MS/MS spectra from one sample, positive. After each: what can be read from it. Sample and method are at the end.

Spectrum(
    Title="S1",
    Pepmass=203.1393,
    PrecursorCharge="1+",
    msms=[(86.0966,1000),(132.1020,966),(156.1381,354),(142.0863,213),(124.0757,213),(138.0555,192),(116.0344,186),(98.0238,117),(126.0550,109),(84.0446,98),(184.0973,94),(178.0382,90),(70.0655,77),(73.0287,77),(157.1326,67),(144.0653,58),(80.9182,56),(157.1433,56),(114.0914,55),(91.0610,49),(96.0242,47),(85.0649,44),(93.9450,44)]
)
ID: C9H19N2O3+; most likely C9H18N2O3 as [M+H]+. No structure assigned. Class: Carboxylic acids and derivatives. Estimated probability 0.83. Observed at 35 s.
Possible structures for C9H18N2O3 [M+H]+ (probability): 6% Ala-Leu, CC(C)CC(NC(=O)C(C)N)C(=O)O; 5% 2-(3-aminopropanoylamino)-3-methylpentanoic acid, CCC(C)C(NC(=O)CCN)C(=O)O; 4% Ala-Ile, CCC(C)C(NC(=O)C(C)N)C(=O)O; 85% something else
Peak assignments: 157.1326: C8H17N2O+; 144.0653: C6H10NO3+; 142.0863: C7H12NO2+; 132.1020: C6H14NO2+; 126.0550: C6H8NO2+; 124.0757: C7H10NO+; 116.0344: C4H6NO3+; 114.0914: C6H12NO+; 98.0238: C4H4NO2+; 86.0966: C5H12N+; 85.0649: C5H9O+; 84.0446: C4H6NO+; 73.0287: C3H5O2+; 70.0655: C4H8N+

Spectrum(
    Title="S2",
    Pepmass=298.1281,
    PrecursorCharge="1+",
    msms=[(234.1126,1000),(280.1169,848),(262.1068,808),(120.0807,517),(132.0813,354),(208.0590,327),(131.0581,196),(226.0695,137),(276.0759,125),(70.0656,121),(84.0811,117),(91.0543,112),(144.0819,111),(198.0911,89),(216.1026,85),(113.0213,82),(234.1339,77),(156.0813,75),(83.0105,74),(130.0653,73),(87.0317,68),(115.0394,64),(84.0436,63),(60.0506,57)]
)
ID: Tentative composition C14H20NO6+. Estimated probability 0.67. Observed at 32 s.
Possible structures for C14H19NO6 [M+H]+ (probability): 30% O=C(O)C(Cc1ccccc1)NCC(=O)C(O)C(O)CO; 12% O=C(O)C(Cc1ccccc1)NCC1(O)OCC(O)C1O; 58% something else
Peak assignments: 280.1169: C14H18NO5+; 262.1068: C14H16NO4+; 234.1126: C13H16NO3+; 216.1026: C13H14NO2+; 198.0911: C13H12NO+; 156.0813: C11H10N+; 132.0813: C9H10N+; 130.0653: C9H8N+; 120.0807: C8H10N+; 115.0394: C5H7O3+; 91.0543: C7H7+; 84.0811: C5H10N+; 84.0436: C4H6NO+; 70.0656: C4H8N+

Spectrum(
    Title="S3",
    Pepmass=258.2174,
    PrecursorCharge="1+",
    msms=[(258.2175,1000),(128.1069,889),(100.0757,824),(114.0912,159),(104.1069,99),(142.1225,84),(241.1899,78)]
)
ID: C13H28N3O2+; most likely C13H27N3O2 as [M+H]+. No structure assigned. Estimated probability 0.87. Observed at 31 s.
Possible structures for C13H27N3O2 [M+H]+ (probability): 12% CCCC(=O)NCCCCNCCCNC(C)=O (in silico); 7% CCCC(=O)NCCCNCCCCNC(C)=O (in silico); 81% something else
Peak assignments: 258.2175: C13H28N3O2+ precursor; 142.1225: C8H16NO+; 128.1069: C7H14NO+; 114.0912: C6H12NO+; 104.1069: C5H14NO+; 100.0757: C5H10NO+

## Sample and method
Organism or sample type: Rattus norvegicus
Instrument: Q Exactive
Setting: site NY
Method: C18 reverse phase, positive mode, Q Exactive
Extract: 50% MeOH
Material: cecum
Title: CMI - SEED - Cecum Metabolomics
